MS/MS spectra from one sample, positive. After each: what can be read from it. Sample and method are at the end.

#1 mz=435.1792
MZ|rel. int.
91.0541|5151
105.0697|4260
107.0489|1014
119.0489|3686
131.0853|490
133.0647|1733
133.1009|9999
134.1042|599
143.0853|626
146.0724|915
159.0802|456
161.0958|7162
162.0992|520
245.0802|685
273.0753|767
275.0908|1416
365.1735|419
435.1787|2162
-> Best ion formula, uncertain: C26H27O6+. (p = 0.61). tR 6.1 min.
Annotated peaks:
91.0541 = C7H7+
105.0697 = C8H9+
107.0489 = C7H7O+
119.0489 = C8H7O+
131.0853 = C10H11+
133.0647 = C9H9O+
133.1009 = C10H13+
143.0853 = C11H11+
159.0802 = C11H11O+
161.0958 = C11H13O+
245.0802 = C14H13O4+
273.0753 = C15H13O5+
275.0908 = C15H15O5+
365.1735 = C23H25O4+ (C3H2O2 lost)
435.1787 = C26H27O6+ precursor

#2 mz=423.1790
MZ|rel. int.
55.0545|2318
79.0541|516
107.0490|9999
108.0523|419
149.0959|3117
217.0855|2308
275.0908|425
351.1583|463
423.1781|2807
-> Ion formula C25H27O6+; adduct and structure open. (p = 0.99). tR 6.1 min.
Annotated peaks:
55.0545 = C4H7+
79.0541 = C6H7+
107.0490 = C7H7O+
149.0959 = C10H13O+
217.0855 = C13H13O3+
275.0908 = C15H15O5+
351.1583 = C22H23O4+ (C3H4O2 lost)
423.1781 = C25H27O6+ precursor

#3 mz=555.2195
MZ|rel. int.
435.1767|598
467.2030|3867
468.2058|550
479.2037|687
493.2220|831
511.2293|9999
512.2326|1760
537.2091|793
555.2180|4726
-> C28H36NaO10+; most likely C28H36O10 as [M+Na]+. No structure assigned. (p = 0.95). tR 6.1 min.
Annotated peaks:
435.1767 = C24H28NaO6+
467.2030 = C25H32NaO7+ (C3H4O3 lost)
479.2037 = C26H32NaO7+ (C2H4O3 lost)
511.2293 = C27H36NaO8+ (CO2 lost)
537.2091 = C28H34NaO9+ (H2O lost)
555.2180 = C28H36NaO10+ precursor

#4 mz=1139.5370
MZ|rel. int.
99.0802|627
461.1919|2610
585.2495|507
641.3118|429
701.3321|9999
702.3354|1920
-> No confident match or formula. tR 6.2 min.

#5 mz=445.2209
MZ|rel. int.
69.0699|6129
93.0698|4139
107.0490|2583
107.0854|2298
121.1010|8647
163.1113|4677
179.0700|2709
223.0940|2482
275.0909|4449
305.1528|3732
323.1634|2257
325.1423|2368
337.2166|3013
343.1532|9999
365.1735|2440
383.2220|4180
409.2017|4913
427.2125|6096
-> Ion formula C25H33O7+; adduct and structure open. (p = 0.99). tR 6.2 min.
Annotated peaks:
69.0699 = C5H9+
93.0698 = C7H9+
107.0490 = C7H7O+
107.0854 = C8H11+
121.1010 = C9H13+
163.1113 = C11H15O+
179.0700 = C10H11O3+
275.0909 = C15H15O5+
323.1634 = C21H23O3+
325.1423 = C20H21O4+
337.2166 = C23H29O2+
343.1532 = C20H23O5+
365.1735 = C23H25O4+ (C2H8O3 lost)
383.2220 = C24H31O4+ (CH2O3 lost)
409.2017 = C25H29O5+ (2 H2O lost)

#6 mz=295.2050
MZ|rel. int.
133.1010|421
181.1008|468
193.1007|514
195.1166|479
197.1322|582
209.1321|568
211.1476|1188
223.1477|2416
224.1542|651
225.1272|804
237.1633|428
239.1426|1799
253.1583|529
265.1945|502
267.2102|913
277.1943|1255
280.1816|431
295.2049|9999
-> Ion formula C21H27O+; adduct and structure open. (p = 0.94). tR 6.3 min.
Annotated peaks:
133.1010 = C10H13+
181.1008 = C14H13+
193.1007 = C15H13+
195.1166 = C15H15+
197.1322 = C15H17+ (C6H10O lost)
209.1321 = C16H17+ (C5H10O lost)
211.1476 = C16H19+ (C5H8O lost)
223.1477 = C17H19+ (C4H8O lost)
225.1272 = C16H17O+ (C5H10 lost)
237.1633 = C18H21+ (C3H6O lost)
239.1426 = C17H19O+ (C4H8 lost)
253.1583 = C18H21O+ (C3H6 lost)
265.1945 = C20H25+ (CH2O lost)
267.2102 = C20H27+ (CO lost)
277.1943 = C21H25+ (H2O lost)
280.1816 = C20H24O+•
295.2049 = C21H27O+ precursor

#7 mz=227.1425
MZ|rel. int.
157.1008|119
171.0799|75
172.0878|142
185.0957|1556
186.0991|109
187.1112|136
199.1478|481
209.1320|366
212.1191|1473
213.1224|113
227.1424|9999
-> Ion formula C16H19O+; adduct and structure open. (p = 1.00). tR 6.3 min.
Annotated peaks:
157.1008 = C12H13+ (C4H6O lost)
171.0799 = C12H11O+ (C4H8 lost)
185.0957 = C13H13O+ (C3H6 lost)
187.1112 = C13H15O+ (C3H4 lost)
199.1478 = C15H19+ (CO lost)
209.1320 = C16H17+ (H2O lost)
212.1191 = C15H16O+•
227.1424 = C16H19O+ precursor

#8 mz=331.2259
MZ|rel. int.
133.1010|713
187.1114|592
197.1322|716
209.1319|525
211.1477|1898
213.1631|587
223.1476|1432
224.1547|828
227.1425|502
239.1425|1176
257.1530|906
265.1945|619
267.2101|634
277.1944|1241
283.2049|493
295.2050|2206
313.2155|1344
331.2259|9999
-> Level 3: related to the [M+H-2H2O]+ ion of 1beta-Hydroxycholic acid, CC(CCC(=O)O)C1CCC2C3C(O)CC4CC(O)CC(O)C4(C)C3CC(O)C12C, with -C3H6O (-58.0419 Da). 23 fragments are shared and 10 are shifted. Ion formula C21H31O3+. The formula is firmer than the structure. tR 6.3 min.
Annotated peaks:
133.1010 = C10H13+
187.1114 = C13H15O+
197.1322 = C15H17+
211.1477 = C16H19+
213.1631 = C16H21+
227.1425 = C16H19O+
277.1944 = C21H25+ (3 H2O lost)
295.2050 = C21H27O+ (2 H2O lost)
313.2155 = C21H29O2+ (H2O lost)
331.2259 = C21H31O3+ precursor

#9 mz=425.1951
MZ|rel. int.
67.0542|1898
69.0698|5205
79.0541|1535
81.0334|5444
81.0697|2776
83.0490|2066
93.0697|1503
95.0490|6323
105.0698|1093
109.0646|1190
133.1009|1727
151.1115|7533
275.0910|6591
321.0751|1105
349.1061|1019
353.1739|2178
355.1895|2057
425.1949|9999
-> Ion formula C25H29O6+; adduct and structure open. (p = 0.97). tR 6.3 min.
Annotated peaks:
67.0542 = C5H7+
69.0698 = C5H9+
79.0541 = C6H7+
81.0334 = C5H5O+
81.0697 = C6H9+
83.0490 = C5H7O+
93.0697 = C7H9+
95.0490 = C6H7O+
105.0698 = C8H9+
109.0646 = C7H9O+
133.1009 = C10H13+
151.1115 = C10H15O+
275.0910 = C15H15O5+
353.1739 = C22H25O4+ (C3H4O2 lost)
355.1895 = C22H27O4+ (C3H2O2 lost)
425.1949 = C25H29O6+ precursor

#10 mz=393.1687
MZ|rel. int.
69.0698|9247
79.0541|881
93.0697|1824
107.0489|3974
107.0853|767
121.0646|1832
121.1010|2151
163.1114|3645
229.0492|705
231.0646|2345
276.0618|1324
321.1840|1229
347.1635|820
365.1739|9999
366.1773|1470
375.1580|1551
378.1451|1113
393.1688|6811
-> Ion formula C24H25O5+; adduct and structure open. (p = 0.99). tR 6.4 min.
Annotated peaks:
69.0698 = C5H9+
79.0541 = C6H7+
93.0697 = C7H9+
107.0489 = C7H7O+
107.0853 = C8H11+
121.0646 = C8H9O+
121.1010 = C9H13+
163.1114 = C11H15O+
229.0492 = C13H9O4+
231.0646 = C13H11O4+
321.1840 = C22H25O2+ (C2O3 lost)
347.1635 = C23H23O3+ (CH2O2 lost)
365.1739 = C23H25O4+ (CO lost)
375.1580 = C24H23O4+ (H2O lost)
378.1451 = C23H22O5+•
393.1688 = C24H25O5+ precursor

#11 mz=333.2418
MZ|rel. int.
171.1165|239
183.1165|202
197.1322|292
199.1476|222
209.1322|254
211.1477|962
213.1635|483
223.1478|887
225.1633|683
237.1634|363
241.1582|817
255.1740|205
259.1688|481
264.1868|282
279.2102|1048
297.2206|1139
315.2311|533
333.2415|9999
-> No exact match. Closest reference: 2b-Hydroxycholate, CC(CCC(=O)O)C1CCC2C3C(O)CC4CC(O)C(O)CC4(C)C3CC(O)C12C ([M+H-2H2O]+ 389.2686), shifted by -56.0262 (-C3H4O). 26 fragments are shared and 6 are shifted. That gives C21H33O3+. The scaffold is a hypothesis. tR 6.5 min.
Annotated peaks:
171.1165 = C13H15+
183.1165 = C14H15+
199.1476 = C15H19+
213.1635 = C16H21+
237.1634 = C18H21+ (C3H12O3 lost)
255.1740 = C18H23O+ (C3H10O2 lost)
259.1688 = C17H23O2+ (C4H10O lost)
279.2102 = C21H27+ (3 H2O lost)
297.2206 = C21H29O+ (2 H2O lost)
315.2311 = C21H31O2+ (H2O lost)
333.2415 = C21H33O3+ precursor

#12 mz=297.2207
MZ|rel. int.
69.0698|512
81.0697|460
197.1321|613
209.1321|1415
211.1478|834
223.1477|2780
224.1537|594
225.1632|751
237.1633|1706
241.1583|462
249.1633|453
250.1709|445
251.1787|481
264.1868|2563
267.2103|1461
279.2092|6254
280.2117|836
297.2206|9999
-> Ion formula C21H29O+; adduct and structure open. (p = 0.96). tR 6.5 min.
Annotated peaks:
69.0698 = C5H9+
81.0697 = C6H9+
197.1321 = C15H17+
209.1321 = C16H17+ (C5H12O lost)
211.1478 = C16H19+ (C5H10O lost)
223.1477 = C17H19+ (C4H10O lost)
225.1632 = C17H21+ (C4H8O lost)
237.1633 = C18H21+ (C3H8O lost)
241.1583 = C17H21O+ (C4H8 lost)
249.1633 = C19H21+ (C2H8O lost)
251.1787 = C19H23+ (C2H6O lost)
264.1868 = C20H24+•
267.2103 = C20H27+ (CH2O lost)
279.2092 = C21H27+ (H2O lost)
297.2206 = C21H29O+ precursor

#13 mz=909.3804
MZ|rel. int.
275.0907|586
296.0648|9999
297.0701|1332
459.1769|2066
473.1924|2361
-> Not annotated. tR 6.6 min.

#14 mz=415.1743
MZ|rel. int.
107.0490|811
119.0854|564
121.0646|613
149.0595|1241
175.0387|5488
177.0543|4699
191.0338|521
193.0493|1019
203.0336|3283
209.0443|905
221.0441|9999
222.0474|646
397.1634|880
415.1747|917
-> Ion formula C23H27O7+; adduct and structure open. (p = 0.95). tR 6.6 min.
Annotated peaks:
107.0490 = C7H7O+
119.0854 = C9H11+
121.0646 = C8H9O+
149.0595 = C9H9O2+
175.0387 = C10H7O3+
177.0543 = C10H9O3+
191.0338 = C10H7O4+
193.0493 = C10H9O4+
203.0336 = C11H7O4+
209.0443 = C10H9O5+
221.0441 = C11H9O5+
397.1634 = C23H25O6+ (H2O lost)
415.1747 = C23H27O7+ precursor

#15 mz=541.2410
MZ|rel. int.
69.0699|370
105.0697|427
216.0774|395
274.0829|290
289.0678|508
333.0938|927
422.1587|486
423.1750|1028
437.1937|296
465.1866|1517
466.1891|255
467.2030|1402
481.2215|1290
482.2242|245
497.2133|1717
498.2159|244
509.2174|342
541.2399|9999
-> C28H38NaO9+; most likely C28H38O9 as [M+Na]+. No structure assigned. (p = 0.93). tR 6.7 min.
Annotated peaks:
69.0699 = C5H9+
105.0697 = C8H9+
216.0774 = C13H12O3+•
274.0829 = C15H14O5+•
289.0678 = C13H14NaO6+
333.0938 = C15H18NaO7+
465.1866 = C25H30NaO7+ (C3H8O2 lost)
467.2030 = C25H32NaO7+ (C3H6O2 lost)
481.2215 = C28H33O7+ (H5NaO2 lost)
497.2133 = C26H34NaO8+ (C2H4O lost)
541.2399 = C28H38NaO9+ precursor

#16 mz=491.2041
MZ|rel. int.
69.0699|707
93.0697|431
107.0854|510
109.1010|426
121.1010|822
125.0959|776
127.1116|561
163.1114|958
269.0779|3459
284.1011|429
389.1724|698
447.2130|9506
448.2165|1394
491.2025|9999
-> C27H32NaO7+; most likely C27H32O7 as [M+Na]+. No structure assigned. (p = 0.99). tR 6.7 min.
Annotated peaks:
69.0699 = C5H9+
93.0697 = C7H9+
107.0854 = C8H11+
109.1010 = C8H13+
121.1010 = C9H13+
125.0959 = C8H13O+
127.1116 = C8H15O+
163.1114 = C11H15O+
269.0779 = C14H14NaO4+
389.1724 = C23H26NaO4+
447.2130 = C26H32NaO5+ (CO2 lost)
491.2025 = C27H32NaO7+ precursor

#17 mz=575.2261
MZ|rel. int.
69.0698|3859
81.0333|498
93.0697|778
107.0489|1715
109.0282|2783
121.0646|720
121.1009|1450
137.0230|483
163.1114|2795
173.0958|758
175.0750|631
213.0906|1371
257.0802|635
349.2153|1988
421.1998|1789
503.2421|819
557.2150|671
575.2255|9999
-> Best ion formula, uncertain: C33H35O9+. (p = 0.65). tR 6.7 min.
Annotated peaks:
69.0698 = C5H9+
81.0333 = C5H5O+
93.0697 = C7H9+
107.0489 = C7H7O+
109.0282 = C6H5O2+
121.0646 = C8H9O+
121.1009 = C9H13+
137.0230 = C7H5O3+
163.1114 = C11H15O+
173.0958 = C12H13O+
175.0750 = C11H11O2+
213.0906 = C14H13O2+
257.0802 = C15H13O4+
349.2153 = C24H29O2+
421.1998 = C26H29O5+
503.2421 = C31H35O6+ (C2O3 lost)
557.2150 = C33H33O8+ (H2O lost)
575.2255 = C33H35O9+ precursor

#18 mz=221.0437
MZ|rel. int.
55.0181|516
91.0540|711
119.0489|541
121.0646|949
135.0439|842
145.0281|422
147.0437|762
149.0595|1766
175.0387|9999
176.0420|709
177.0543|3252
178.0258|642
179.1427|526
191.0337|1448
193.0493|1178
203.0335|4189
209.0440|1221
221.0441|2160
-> Ion formula C11H9O5+; adduct and structure open. (p = 1.00). tR 6.7 min.
Annotated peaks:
55.0181 = C3H3O+
91.0540 = C7H7+
119.0489 = C8H7O+
121.0646 = C8H9O+ (C3O4 lost)
135.0439 = C8H7O2+ (C3H2O3 lost)
145.0281 = C9H5O2+ (C2H4O3 lost)
147.0437 = C9H7O2+ (C2H2O3 lost)
149.0595 = C9H9O2+ (C2O3 lost)
175.0387 = C10H7O3+ (CH2O2 lost)
177.0543 = C10H9O3+ (CO2 lost)
191.0337 = C10H7O4+ (CH2O lost)
193.0493 = C10H9O4+ (CO lost)
203.0335 = C11H7O4+ (H2O lost)
221.0441 = C11H9O5+ precursor

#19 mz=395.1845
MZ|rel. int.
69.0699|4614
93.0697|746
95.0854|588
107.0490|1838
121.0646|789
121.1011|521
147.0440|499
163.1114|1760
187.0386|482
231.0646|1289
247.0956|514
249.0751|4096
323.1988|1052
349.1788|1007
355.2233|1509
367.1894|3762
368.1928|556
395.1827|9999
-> Best ion formula, uncertain: C24H27O5+. (p = 0.79). tR 6.7 min.
Annotated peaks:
69.0699 = C5H9+
93.0697 = C7H9+
95.0854 = C7H11+
107.0490 = C7H7O+
121.0646 = C8H9O+
121.1011 = C9H13+
147.0440 = C9H7O2+
163.1114 = C11H15O+
187.0386 = C11H7O3+
231.0646 = C13H11O4+
247.0956 = C14H15O4+
249.0751 = C13H13O5+
323.1988 = C22H27O2+ (C2O3 lost)
349.1788 = C23H25O3+ (CH2O2 lost)
367.1894 = C23H27O4+ (CO lost)
395.1827 = C24H27O5+ precursor

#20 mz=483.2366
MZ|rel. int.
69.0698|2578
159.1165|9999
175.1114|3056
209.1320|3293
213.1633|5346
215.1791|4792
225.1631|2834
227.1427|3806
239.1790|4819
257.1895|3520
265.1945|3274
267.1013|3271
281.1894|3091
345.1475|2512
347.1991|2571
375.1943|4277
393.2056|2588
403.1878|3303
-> Best ion formula, uncertain: C28H35O7+. (p = 0.88). tR 7.0 min.
Annotated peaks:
69.0698 = C5H9+
159.1165 = C12H15+
175.1114 = C12H15O+
209.1320 = C16H17+
213.1633 = C16H21+
215.1791 = C16H23+
225.1631 = C17H21+
227.1427 = C16H19O+
239.1790 = C18H23+
257.1895 = C18H25O+
265.1945 = C20H25+
267.1013 = C17H15O3+
281.1894 = C20H25O+
347.1991 = C24H27O2+
375.1943 = C25H27O3+
393.2056 = C25H29O4+ (C3H6O3 lost)

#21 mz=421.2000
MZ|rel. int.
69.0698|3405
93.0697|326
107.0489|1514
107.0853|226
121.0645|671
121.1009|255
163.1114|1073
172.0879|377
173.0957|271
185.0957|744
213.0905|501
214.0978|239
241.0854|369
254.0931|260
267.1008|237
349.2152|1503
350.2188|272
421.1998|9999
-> C26H29O5+; most likely C26H28O5 as [M+H]+. No structure assigned. (p = 0.93). tR 7.1 min.
Annotated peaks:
69.0698 = C5H9+
93.0697 = C7H9+
107.0489 = C7H7O+
107.0853 = C8H11+
121.0645 = C8H9O+
121.1009 = C9H13+
163.1114 = C11H15O+
172.0879 = C12H12O+•
173.0957 = C12H13O+
185.0957 = C13H13O+
213.0905 = C14H13O2+
241.0854 = C15H13O3+
267.1008 = C17H15O3+
349.2152 = C24H29O2+ (C2O3 lost)
421.1998 = C26H29O5+ precursor

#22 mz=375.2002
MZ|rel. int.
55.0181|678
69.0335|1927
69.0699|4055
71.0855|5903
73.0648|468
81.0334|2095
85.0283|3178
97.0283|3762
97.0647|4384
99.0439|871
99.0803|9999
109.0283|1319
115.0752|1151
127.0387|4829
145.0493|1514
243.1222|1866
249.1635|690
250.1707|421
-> Ion formula C18H31O8+; adduct and structure open. Class: Saccharolipids. (p = 0.93). tR 7.1 min.
Annotated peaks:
55.0181 = C3H3O+
69.0335 = C4H5O+
69.0699 = C5H9+
71.0855 = C5H11+
73.0648 = C4H9O+
81.0334 = C5H5O+
85.0283 = C4H5O2+
97.0283 = C5H5O2+
97.0647 = C6H9O+
99.0439 = C5H7O2+
99.0803 = C6H11O+
109.0283 = C6H5O2+
115.0752 = C6H11O2+
127.0387 = C6H7O3+
145.0493 = C6H9O4+
243.1222 = C12H19O5+

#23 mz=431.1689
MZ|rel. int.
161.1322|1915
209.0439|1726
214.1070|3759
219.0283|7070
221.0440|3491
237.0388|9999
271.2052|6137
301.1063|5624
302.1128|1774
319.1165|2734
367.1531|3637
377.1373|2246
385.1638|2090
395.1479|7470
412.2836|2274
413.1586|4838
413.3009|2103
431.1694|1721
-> Best ion formula, uncertain: C23H27O8+. (p = 0.85). tR 7.2 min.
Annotated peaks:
161.1322 = C12H17+
209.0439 = C10H9O5+
219.0283 = C11H7O5+
221.0440 = C11H9O5+
237.0388 = C11H9O6+
301.1063 = C17H17O5+
319.1165 = C17H19O6+
367.1531 = C22H23O5+ (CH2O2 + H2O lost)
377.1373 = C23H21O5+ (3 H2O lost)
385.1638 = C22H25O6+ (CH2O2 lost)
395.1479 = C23H23O6+ (2 H2O lost)
413.1586 = C23H25O7+ (H2O lost)
431.1694 = C23H27O8+ precursor

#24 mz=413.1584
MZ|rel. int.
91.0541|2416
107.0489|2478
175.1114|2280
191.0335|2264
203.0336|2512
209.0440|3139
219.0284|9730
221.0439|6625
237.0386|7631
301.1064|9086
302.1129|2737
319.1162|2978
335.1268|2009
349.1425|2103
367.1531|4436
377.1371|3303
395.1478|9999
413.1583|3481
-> Ion formula C23H25O7+; adduct and structure open. (p = 0.99) Possibly an in-source product of scan 23. tR 7.2 min.
Annotated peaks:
91.0541 = C7H7+
107.0489 = C7H7O+
175.1114 = C12H15O+
191.0335 = C10H7O4+
203.0336 = C11H7O4+
209.0440 = C10H9O5+
219.0284 = C11H7O5+
221.0439 = C11H9O5+
237.0386 = C11H9O6+
301.1064 = C17H17O5+
319.1162 = C17H19O6+ (C6H6O lost)
335.1268 = C21H19O4+ (C2H6O3 lost)
349.1425 = C22H21O4+ (CH2O2 + H2O lost)
367.1531 = C22H23O5+ (CH2O2 lost)
377.1371 = C23H21O5+ (2 H2O lost)
395.1478 = C23H23O6+ (H2O lost)
413.1583 = C23H25O7+ precursor

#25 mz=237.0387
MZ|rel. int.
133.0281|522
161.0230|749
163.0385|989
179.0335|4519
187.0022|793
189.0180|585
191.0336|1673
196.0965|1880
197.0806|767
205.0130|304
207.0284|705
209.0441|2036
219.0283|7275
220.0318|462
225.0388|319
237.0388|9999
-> Ion formula C11H9O6+; adduct and structure open. (p = 1.00). tR 7.2 min.
Annotated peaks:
133.0281 = C8H5O2+
161.0230 = C9H5O3+ (C2H4O3 lost)
163.0385 = C9H7O3+ (C2H2O3 lost)
179.0335 = C9H7O4+ (C2H2O2 lost)
191.0336 = C10H7O4+ (CH2O2 lost)
207.0284 = C10H7O5+ (CH2O lost)
209.0441 = C10H9O5+ (CO lost)
219.0283 = C11H7O5+ (H2O lost)
237.0388 = C11H9O6+ precursor

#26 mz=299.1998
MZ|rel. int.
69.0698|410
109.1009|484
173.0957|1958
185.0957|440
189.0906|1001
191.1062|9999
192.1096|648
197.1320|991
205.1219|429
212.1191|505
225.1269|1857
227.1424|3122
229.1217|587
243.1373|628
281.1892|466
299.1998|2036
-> Ion formula C20H27O2+; adduct and structure open. (p = 0.99). tR 7.2 min.
Annotated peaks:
69.0698 = C5H9+
109.1009 = C8H13+
173.0957 = C12H13O+
185.0957 = C13H13O+
189.0906 = C12H13O2+
191.1062 = C12H15O2+
197.1320 = C15H17+
205.1219 = C13H17O2+ (C7H10 lost)
225.1269 = C16H17O+ (C4H10O lost)
227.1424 = C16H19O+ (C4H8O lost)
229.1217 = C15H17O2+ (C5H10 lost)
243.1373 = C16H19O2+ (C4H8 lost)
281.1892 = C20H25O+ (H2O lost)
299.1998 = C20H27O2+ precursor

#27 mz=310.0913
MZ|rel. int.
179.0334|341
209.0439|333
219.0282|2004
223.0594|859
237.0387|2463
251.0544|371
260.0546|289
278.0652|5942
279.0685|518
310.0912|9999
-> Level 4: C14H16NO7+. tR 7.2 min.
Annotated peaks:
179.0334 = C9H7O4+
209.0439 = C10H9O5+
219.0282 = C11H7O5+ (C3H9NO2 lost)
223.0594 = C11H11O5+ (C3H5NO2 lost)
237.0387 = C11H9O6+ (C3H7NO lost)
251.0544 = C12H11O6+ (C2H5NO lost)
260.0546 = C13H10NO5+ (CH6O2 lost)
278.0652 = C13H12NO6+ (CH4O lost)
310.0912 = C14H16NO7+ precursor

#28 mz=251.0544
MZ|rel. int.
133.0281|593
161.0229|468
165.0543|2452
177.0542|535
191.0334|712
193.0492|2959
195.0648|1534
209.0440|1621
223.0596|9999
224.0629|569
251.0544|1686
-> Ion formula C12H11O6+; adduct and structure open. (p = 1.00). tR 7.2 min.
Annotated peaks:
133.0281 = C8H5O2+
161.0229 = C9H5O3+ (C3H6O3 lost)
165.0543 = C9H9O3+ (C3H2O3 lost)
177.0542 = C10H9O3+ (C2H2O3 lost)
191.0334 = C10H7O4+ (C2H4O2 lost)
193.0492 = C10H9O4+ (C2H2O2 lost)
195.0648 = C10H11O4+ (C2O2 lost)
209.0440 = C10H9O5+ (C2H2O lost)
223.0596 = C11H11O5+ (CO lost)
251.0544 = C12H11O6+ precursor

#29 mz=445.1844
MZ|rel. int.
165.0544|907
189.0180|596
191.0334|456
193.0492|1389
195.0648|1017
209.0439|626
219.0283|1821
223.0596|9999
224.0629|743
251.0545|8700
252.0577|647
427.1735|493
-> Ion formula C24H29O8+; adduct and structure open. (p = 0.96). tR 7.2 min.
Annotated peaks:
165.0544 = C9H9O3+
191.0334 = C10H7O4+
193.0492 = C10H9O4+
195.0648 = C10H11O4+
209.0439 = C10H9O5+
219.0283 = C11H7O5+
223.0596 = C11H11O5+
251.0545 = C12H11O6+
427.1735 = C24H27O7+ (H2O lost)

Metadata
Source: Alternaria
Acquired on: Q Exactive
Material: fungal culture extract
Method: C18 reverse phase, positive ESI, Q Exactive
Time: 3 weeks
Extract: ethyl acetate
Project: Chemical and Genetic Fungal Diversity
Tags: LCMS, ALTERNARIA
